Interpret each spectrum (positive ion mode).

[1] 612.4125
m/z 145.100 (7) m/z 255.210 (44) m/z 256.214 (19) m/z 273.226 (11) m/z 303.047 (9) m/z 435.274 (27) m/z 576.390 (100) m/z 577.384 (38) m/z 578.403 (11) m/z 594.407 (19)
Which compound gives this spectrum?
The ion is C33H58NO9+. This ion alone may not settle the call. Retention 110 s.
Peak formulas, by exact mass: 576.390 = C33H54NO7+; 435.274 = C25H39O6+; 255.210 = C19H27+; 145.100 = C11H13+

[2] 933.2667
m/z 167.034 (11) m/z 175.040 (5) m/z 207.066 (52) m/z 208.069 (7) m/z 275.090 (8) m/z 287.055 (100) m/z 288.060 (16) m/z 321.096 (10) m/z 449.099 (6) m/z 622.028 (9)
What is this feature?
The ion is C43H49O23+. Retention 127 s.
Peak formulas, by exact mass: 321.096 = C16H17O7+; 287.055 = C15H11O6+; 207.066 = C11H11O4+; 167.034 = C8H7O4+

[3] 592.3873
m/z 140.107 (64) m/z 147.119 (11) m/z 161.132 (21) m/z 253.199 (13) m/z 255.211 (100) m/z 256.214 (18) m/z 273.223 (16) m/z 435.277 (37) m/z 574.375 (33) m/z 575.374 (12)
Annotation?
C33H54NO8+; most likely C33H53NO8 as [M+H]+. No structure assigned. Retention 147 s.
Peak formulas, by exact mass: 574.375 = C33H52NO7+; 255.211 = C19H27+; 161.132 = C12H17+; 140.107 = C8H14NO+
Structure candidates for C33H53NO8 [M+H]+, most likely first: CC1CNC2(OC3CC4C5CCC6CC(OC7OC(CO)C(O)C(O)C7O)CCC6(C)C5CCC4(C)C3C2C)C(=O)C1 (in silico), p=0.11; CC1CN=C(C(C)C2CCC3C4CC(O)C5CC(OC6OC(CO)C(O)C(O)C6O)CCC5(C)C4CCC23C)CC1=O (in silico), p=0.04; something else, p=0.85

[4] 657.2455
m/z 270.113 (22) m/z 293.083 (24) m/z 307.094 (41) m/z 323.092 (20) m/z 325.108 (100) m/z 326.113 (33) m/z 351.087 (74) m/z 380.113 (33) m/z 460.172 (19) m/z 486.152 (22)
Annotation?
C36H37N2O10+; most likely C36H36N2O10 as [M+H]+. No structure assigned. Retention 161 s.
Peak formulas, by exact mass: 486.152 = C25H26O10+•; 460.172 = C24H28O9+•; 380.113 = C21H18NO6+; 351.087 = C20H15O6+; 325.108 = C19H17O5+; 323.092 = C19H15O5+; 293.083 = C21H11NO+•; 270.113 = C16H16NO3+
Structure candidates for C36H36N2O10 [M+H]+, most likely first: COc1cc(C2Oc3c(OC)cc(C=CC(=O)NCC(O)c4ccc(O)cc4)cc3C2C(=O)NCC(O)c2ccc(O)cc2)ccc1O (in silico), p=0.20; something else, p=0.80

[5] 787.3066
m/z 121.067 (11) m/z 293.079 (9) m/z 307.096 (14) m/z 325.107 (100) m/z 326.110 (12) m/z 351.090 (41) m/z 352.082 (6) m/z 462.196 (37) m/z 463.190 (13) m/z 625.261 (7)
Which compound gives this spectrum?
C42H47N2O13+; most likely C42H46N2O13 as [M+H]+. No structure assigned. Retention 187 s.
Peak formulas, by exact mass: 462.196 = C20H32NO11+; 352.082 = C19H14NO6+; 351.090 = C23H13NO3+•; 325.107 = C19H17O5+; 307.096 = C19H15O4+

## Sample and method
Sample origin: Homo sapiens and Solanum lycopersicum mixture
MS platform: maXis
Sample: serum percent: 0; material: mixture of human serum (NIST SRM 1950), human fecal extracts and tomato seedling extract; extract: 70/30 methanol/water, SPE Oasis HLB
Project: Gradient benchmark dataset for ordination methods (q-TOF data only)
